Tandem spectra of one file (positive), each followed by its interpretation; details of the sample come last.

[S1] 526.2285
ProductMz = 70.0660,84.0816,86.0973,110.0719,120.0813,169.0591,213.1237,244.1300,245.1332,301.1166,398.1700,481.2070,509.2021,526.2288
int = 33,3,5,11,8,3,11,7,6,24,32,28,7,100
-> C24H33N5NaO7+; most likely C24H33N5O7 as [M+Na]+. No structure assigned. tR 6.1 min.

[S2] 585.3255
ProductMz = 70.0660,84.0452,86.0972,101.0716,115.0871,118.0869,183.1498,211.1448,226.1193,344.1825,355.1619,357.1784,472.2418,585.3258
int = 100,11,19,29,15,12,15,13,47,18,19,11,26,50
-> C26H45N6O9+; most likely C26H44N6O9 as [M+H]+. No structure assigned. tR 6.2 min.

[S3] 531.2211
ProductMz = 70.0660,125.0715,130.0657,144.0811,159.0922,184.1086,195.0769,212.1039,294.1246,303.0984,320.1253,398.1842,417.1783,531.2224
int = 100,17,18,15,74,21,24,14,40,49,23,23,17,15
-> C24H31N6O8+; most likely C24H30N6O8 as [M+H]+. No structure assigned. Likely class: Polypeptides. tR 6.3 min.
Chance of each structure for C24H30N6O8 [M+H]+: 22% NC(=O)CC(N)C(=O)N1CCCC1C(=O)NC(Cc1c[nH]c2ccccc12)C(=O)NC(CC(=O)O)C(=O)O (in silico) | 78% not listed

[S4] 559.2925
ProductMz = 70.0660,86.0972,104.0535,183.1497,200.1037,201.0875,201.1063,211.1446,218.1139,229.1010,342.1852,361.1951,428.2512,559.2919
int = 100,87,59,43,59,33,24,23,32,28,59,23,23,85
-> C24H43N6O7S+; most likely C24H42N6O7S as [M+H]+. No structure assigned. Likely class: Polypeptides. tR 6.3 min.
Chance of each structure for C24H42N6O7S [M+H]+: 29% CCC(C)C(NC(=O)C1CCCN1C(=O)C(N)CCSC)C(=O)NC(CCC(N)=O)C(=O)NC(C)C(=O)O | 5% CSCCC(N)C(=O)N1CCCC1C(=O)NC(CC(C)C)C(=O)NC(CCC(N)=O)C(=O)NC(C)C(=O)O (in silico) | 66% not listed

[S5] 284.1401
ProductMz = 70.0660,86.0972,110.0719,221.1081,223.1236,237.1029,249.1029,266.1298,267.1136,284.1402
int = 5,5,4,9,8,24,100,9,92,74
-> C16H18N3O2+; most likely C16H17N3O2 as [M+H]+. No structure assigned. tR 6.4 min.

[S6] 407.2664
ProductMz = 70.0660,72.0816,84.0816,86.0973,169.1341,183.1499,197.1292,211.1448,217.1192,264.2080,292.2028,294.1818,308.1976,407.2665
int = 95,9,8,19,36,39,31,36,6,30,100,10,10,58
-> The ion is C21H35N4O4+. tR 6.4 min.

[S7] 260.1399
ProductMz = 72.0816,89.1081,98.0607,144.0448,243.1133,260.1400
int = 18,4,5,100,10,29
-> C14H18N3O2+; most likely C14H17N3O2 as [M+H]+. No structure assigned. tR 6.4 min.

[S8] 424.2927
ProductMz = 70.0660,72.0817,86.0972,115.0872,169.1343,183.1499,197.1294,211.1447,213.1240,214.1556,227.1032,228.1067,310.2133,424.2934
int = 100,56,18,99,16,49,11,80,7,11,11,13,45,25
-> C21H38N5O4+; most likely C21H37N5O4 as [M+H]+. No structure assigned. Likely class: Polypeptides. tR 6.4 min.

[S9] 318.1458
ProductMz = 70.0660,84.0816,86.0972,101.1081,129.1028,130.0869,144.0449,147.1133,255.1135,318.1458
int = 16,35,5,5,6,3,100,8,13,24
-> C16H20N3O4+; most likely C16H19N3O4 as [M+H]+. No structure assigned. tR 6.5 min.
Chance of each structure for C16H19N3O4 [M+H]+: 13% NC(CCCCNC(=O)C(=O)c1c[nH]c2ccccc12)C(=O)O (in silico) | 87% not listed

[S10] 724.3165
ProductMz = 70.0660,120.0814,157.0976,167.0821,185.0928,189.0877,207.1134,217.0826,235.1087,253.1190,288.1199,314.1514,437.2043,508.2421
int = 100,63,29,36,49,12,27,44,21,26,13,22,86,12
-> C31H46N7O13+; most likely C31H45N7O13 as [M+H]+. No structure assigned. Likely class: Polypeptides. tR 6.5 min.
Chance of each structure for C31H45N7O13 [M+H]+: 20% CC(NC(=O)C(CC(=O)O)NC(=O)C(N)C(C)O)C(=O)N1CCCC1C(=O)NC(CO)C(=O)NC(Cc1ccccc1)C(=O)NC(CO)C(=O)O (in silico) | 80% not listed

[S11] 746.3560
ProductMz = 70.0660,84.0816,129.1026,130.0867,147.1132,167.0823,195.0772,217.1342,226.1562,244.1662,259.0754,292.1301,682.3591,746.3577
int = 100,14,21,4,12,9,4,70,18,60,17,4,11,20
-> C35H52N7O9S+; most likely C35H51N7O9S as [M+H]+. No structure assigned. Likely class: Polypeptides. tR 6.5 min.
Chance of each structure for C35H51N7O9S [M+H]+: 20% CS(=O)CCC(NC(=O)C1CCC(=O)N1)C(=O)N1CCCC1C(=O)NC(Cc1ccccc1)C(=O)N1CCCC1C(=O)NC(CCCCN)C(=O)O (in silico) | 80% not listed

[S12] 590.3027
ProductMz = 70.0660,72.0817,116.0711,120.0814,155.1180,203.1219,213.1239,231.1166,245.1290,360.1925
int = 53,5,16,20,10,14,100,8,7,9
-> C29H44N5O6S+; most likely C29H43N5O6S as [M+H]+. No structure assigned. Likely class: Polypeptides. tR 6.5 min.
Chance of each structure for C29H43N5O6S [M+H]+: 15% CSCCC(NC(=O)C(N)C(C)C)C(=O)NC(Cc1ccccc1)C(=O)N1CCCC1C(=O)N1CCCC1C(=O)O (in silico) | 85% not listed

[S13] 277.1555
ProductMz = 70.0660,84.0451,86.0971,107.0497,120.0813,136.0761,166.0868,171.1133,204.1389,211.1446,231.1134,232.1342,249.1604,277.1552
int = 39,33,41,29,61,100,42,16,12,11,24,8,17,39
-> The ion is C15H21N2O3+. Likely class: Carboxylic acids and derivatives. tR 6.6 min.
Chance of each structure: 16% Cyclo(Tyr-Leu), CC(C)CC1NC(=O)C(Cc2ccc(O)cc2)NC1=O as [M+H]+ | 16% CCC(C)C1NC(=O)C(Cc2ccc(O)cc2)NC1=O as [M+H]+ | 3% H-Leu-Tyr-OH, CC(C)CC(N)C(=O)NC(Cc1ccc(O)cc1)C(=O)O as [M+H-H2O]+ | 65% not listed

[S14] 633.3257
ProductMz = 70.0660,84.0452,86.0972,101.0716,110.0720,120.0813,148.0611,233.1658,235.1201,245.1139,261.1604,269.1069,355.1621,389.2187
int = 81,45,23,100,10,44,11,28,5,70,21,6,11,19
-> C30H45N6O9+; most likely C30H44N6O9 as [M+H]+. No structure assigned. Likely class: Polypeptides. tR 6.6 min.
Chance of each structure for C30H44N6O9 [M+H]+: 19% CC(C)CC(NC(=O)C(N)Cc1ccccc1)C(=O)NC(CCC(N)=O)C(=O)N1CCCC1C(=O)NC(CCC(=O)O)C(=O)O (in silico) | 81% not listed

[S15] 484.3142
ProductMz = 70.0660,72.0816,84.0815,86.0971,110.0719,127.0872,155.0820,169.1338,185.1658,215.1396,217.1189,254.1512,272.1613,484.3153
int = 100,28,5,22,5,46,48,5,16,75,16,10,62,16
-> C23H42N5O6+; most likely C23H41N5O6 as [M+H]+. No structure assigned. Likely class: Polypeptides. tR 6.6 min.
Chance of each structure for C23H41N5O6 [M+H]+: 47% CC(C)CC(NC(=O)C(N)C(C)C)C(=O)NCC(=O)N1CCCC1C(=O)NC(C(=O)O)C(C)C | 4% CCC(C)C(NC(=O)C(N)C(C)C)C(=O)NCC(=O)N1CCCC1C(=O)NC(C(=O)O)C(C)C (in silico) | 4% CCC(C)C(N)C(=O)NC(C(=O)NCC(=O)N1CCCC1C(=O)NC(C(=O)O)C(C)C)C(C)C (in silico) | 45% not listed

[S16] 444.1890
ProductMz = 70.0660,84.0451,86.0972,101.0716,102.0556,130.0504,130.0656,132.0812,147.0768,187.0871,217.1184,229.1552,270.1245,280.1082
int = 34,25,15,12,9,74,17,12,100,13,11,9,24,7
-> C21H26N5O6+; most likely C21H25N5O6 as [M+H]+. No structure assigned. Likely class: Carboxylic acids and derivatives. tR 6.6 min.
Chance of each structure for C21H25N5O6 [M+H]+: 19% NC(=O)CCC(NC(=O)C(Cc1c[nH]c2ccccc12)NC(=O)C1CCC(=O)N1)C(=O)O (in silico) | 81% not listed

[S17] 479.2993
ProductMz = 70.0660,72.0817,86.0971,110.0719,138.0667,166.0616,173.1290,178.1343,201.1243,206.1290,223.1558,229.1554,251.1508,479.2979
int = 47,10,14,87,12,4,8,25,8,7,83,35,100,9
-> The ion is C23H39N6O5+. Likely class: Polypeptides. tR 6.6 min.

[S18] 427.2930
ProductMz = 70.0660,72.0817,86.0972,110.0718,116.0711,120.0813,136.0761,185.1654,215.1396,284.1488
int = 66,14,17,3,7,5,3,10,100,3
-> C21H39N4O5+; most likely C21H38N4O5 as [M+H]+. No structure assigned. Likely class: Polypeptides. tR 6.6 min.
Chance of each structure for C21H38N4O5 [M+H]+: 15% CC(C)CC(NC(=O)C(N)C(C)C)C(=O)N1CCCC1C(=O)NC(C(=O)O)C(C)C | 7% CCC(C)C(NC(=O)C(N)C(C)C)C(=O)N1CCCC1C(=O)NC(C(=O)O)C(C)C (in silico) | 78% not listed

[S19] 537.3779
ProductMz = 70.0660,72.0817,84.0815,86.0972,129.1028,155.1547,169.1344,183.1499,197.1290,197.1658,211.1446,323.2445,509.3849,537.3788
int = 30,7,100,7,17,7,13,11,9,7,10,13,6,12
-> C27H49N6O5+; most likely C27H48N6O5 as [M+H]+. No structure assigned. Likely class: Carboxylic acids and derivatives. tR 6.7 min.

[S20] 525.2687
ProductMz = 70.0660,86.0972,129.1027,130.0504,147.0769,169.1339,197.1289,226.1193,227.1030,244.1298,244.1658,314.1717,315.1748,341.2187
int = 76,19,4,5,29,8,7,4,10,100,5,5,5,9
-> C23H37N6O8+; most likely C23H36N6O8 as [M+H]+. No structure assigned. Likely class: Polypeptides. tR 6.7 min.
Chance of each structure for C23H36N6O8 [M+H]+: 9% CC(C)CC(NC(=O)CNC(=O)C1CCC(=O)N1)C(=O)N1CCCC1C(=O)NC(CCC(N)=O)C(=O)O (in silico) | 4% CCC(C)C(NC(=O)CNC(=O)C1CCC(=O)N1)C(=O)N1CCCC1C(=O)NC(CCC(N)=O)C(=O)O (in silico) | 87% not listed

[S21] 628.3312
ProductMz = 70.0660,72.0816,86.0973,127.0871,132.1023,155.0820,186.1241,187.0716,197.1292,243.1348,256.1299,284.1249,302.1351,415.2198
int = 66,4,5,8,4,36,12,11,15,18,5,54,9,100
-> C27H46N7O10+; most likely C27H45N7O10 as [M+H]+. No structure assigned. Likely class: Carboxylic acids and derivatives. tR 6.7 min.

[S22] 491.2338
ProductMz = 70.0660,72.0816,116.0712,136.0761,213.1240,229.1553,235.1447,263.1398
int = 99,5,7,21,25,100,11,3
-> The ion is C24H35N4O5S+. Likely class: Polypeptides. tR 6.8 min.

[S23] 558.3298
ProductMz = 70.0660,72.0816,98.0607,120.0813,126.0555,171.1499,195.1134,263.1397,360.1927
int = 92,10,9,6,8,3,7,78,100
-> C29H44N5O6+; most likely C29H43N5O6 as [M+H]+. No structure assigned. Likely class: Polypeptides. tR 6.8 min.
Chance of each structure for C29H43N5O6 [M+H]+: 59% CC(C)C(N)C(=O)NC(C(=O)N1CCCC1C(=O)N1CCCC1C(=O)NC(Cc1ccccc1)C(=O)O)C(C)C | 41% not listed

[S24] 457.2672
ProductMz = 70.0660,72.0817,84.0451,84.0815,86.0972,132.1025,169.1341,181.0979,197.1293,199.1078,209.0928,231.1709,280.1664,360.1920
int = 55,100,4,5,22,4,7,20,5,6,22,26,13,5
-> C21H37N4O7+; most likely C21H36N4O7 as [M+H]+. No structure assigned. Likely class: Polypeptides. tR 6.8 min.
Chance of each structure for C21H36N4O7 [M+H]+: 13% CC(C)CC(NC(=O)C(NC(=O)C1CCCN1C(=O)C(N)CCC(=O)O)C(C)C)C(=O)O (in silico) | 6% CCC(C)C(NC(=O)C(NC(=O)C1CCCN1C(=O)C(N)CCC(=O)O)C(C)C)C(=O)O (in silico) | 81% not listed

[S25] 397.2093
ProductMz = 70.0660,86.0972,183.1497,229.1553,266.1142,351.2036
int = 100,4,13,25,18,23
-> C18H29N4O6+; most likely C18H28N4O6 as [M+H]+. No structure assigned. Likely class: Polypeptides. tR 6.8 min.
Chance of each structure for C18H28N4O6 [M+H]+: 11% CCC(C)C(NC(=O)C1CCCN1C(=O)CNC(=O)C1CCC(=O)N1)C(=O)O (in silico) | 3% CC(C)CC(NC(=O)C1CCCN1C(=O)CNC(=O)C1CCC(=O)N1)C(=O)O (in silico) | 86% not listed

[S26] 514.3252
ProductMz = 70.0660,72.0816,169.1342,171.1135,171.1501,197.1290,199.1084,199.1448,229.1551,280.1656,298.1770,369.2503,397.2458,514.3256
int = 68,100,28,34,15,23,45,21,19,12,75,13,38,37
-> C24H44N5O7+; most likely C24H43N5O7 as [M+H]+. No structure assigned. Likely class: Polypeptides. tR 6.8 min.
Chance of each structure for C24H43N5O7 [M+H]+: 22% CC(C)C(NC(=O)C(NC(=O)C(NC(=O)C1CCCN1C(=O)C(N)C(C)O)C(C)C)C(C)C)C(=O)O (in silico) | 78% not listed

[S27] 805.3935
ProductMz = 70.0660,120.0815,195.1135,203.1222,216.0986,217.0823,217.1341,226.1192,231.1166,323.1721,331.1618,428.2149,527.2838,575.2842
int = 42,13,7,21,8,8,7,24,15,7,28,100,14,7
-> C37H57N8O10S+; most likely C37H56N8O10S as [M+H]+. No structure assigned. Likely class: Polypeptides. tR 6.8 min.
Chance of each structure for C37H56N8O10S [M+H]+: 19% CSCCC(NC(=O)C(N)C(C)C)C(=O)NC(Cc1ccccc1)C(=O)N1CCCC1C(=O)N1CCCC1C(=O)NC(CCC(N)=O)C(=O)NC(CO)C(=O)O (in silico) | 81% not listed

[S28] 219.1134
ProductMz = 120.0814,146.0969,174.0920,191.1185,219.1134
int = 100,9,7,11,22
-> The ion is C12H15N2O2+. Likely class: Carboxylic acids and derivatives. tR 6.8 min.
Chance of each structure for C12H14N2O2 [M+H]+: 46% Cyclo(L-Phe-Ala), CC1NC(=O)C(Cc2ccccc2)NC1=O | 54% not listed

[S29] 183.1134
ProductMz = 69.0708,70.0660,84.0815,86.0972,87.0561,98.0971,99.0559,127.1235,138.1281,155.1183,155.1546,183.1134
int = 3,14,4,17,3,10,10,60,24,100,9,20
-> The ion is C9H15N2O2+. Likely class: Carboxylic acids and derivatives. tR 6.9 min.
Chance of each structure for C9H14N2O2 [M+H]+: 22% Cyclo(dehydroala-Leu), C=C1NC(=O)C(CC(C)C)NC1=O | 4% Cyclo-(dehydroAla-Ile), C=C1NC(=O)C(C(C)CC)NC1=O | 74% not listed

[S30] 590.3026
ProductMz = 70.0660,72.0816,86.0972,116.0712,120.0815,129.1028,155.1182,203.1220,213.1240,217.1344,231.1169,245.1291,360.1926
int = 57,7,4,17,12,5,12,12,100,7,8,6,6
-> C29H44N5O6S+; most likely C29H43N5O6S as [M+H]+. No structure assigned. Likely class: Polypeptides. tR 6.9 min.
Chance of each structure for C29H43N5O6S [M+H]+: 15% CSCCC(NC(=O)C(N)C(C)C)C(=O)NC(Cc1ccccc1)C(=O)N1CCCC1C(=O)N1CCCC1C(=O)O (in silico) | 85% not listed

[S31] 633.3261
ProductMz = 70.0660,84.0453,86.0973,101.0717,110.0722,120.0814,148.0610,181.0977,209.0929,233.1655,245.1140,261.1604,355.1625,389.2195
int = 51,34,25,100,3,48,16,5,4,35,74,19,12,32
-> C30H45N6O9+; most likely C30H44N6O9 as [M+H]+. No structure assigned. Likely class: Polypeptides. tR 6.9 min.
Chance of each structure for C30H44N6O9 [M+H]+: 19% CC(C)CC(NC(=O)C(N)Cc1ccccc1)C(=O)NC(CCC(N)=O)C(=O)N1CCCC1C(=O)NC(CCC(=O)O)C(=O)O (in silico) | 81% not listed

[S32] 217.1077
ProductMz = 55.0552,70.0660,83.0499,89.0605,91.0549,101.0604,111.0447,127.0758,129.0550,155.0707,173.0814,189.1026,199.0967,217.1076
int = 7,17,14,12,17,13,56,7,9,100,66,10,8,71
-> Level 4: C10H17O5+. tR 6.9 min.

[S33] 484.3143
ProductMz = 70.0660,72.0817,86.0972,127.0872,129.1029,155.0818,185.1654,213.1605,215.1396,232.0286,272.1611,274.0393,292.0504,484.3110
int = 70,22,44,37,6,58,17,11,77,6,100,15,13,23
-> C23H42N5O6+; most likely C23H41N5O6 as [M+H]+. No structure assigned. Likely class: Polypeptides. tR 7.0 min.
Chance of each structure for C23H41N5O6 [M+H]+: 47% CC(C)CC(NC(=O)C(N)C(C)C)C(=O)NCC(=O)N1CCCC1C(=O)NC(C(=O)O)C(C)C | 4% CCC(C)C(NC(=O)C(N)C(C)C)C(=O)NCC(=O)N1CCCC1C(=O)NC(C(=O)O)C(C)C (in silico) | 4% CCC(C)C(N)C(=O)NC(C(=O)NCC(=O)N1CCCC1C(=O)NC(C(=O)O)C(C)C)C(C)C (in silico) | 45% not listed

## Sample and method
Organism: Rahnella aquatilis
Acquired on: Q Exactive
Preparation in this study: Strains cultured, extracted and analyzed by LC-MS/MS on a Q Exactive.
Strain: DSM 4594
Title: Tiny Earth JGI strains Batch 1
Repository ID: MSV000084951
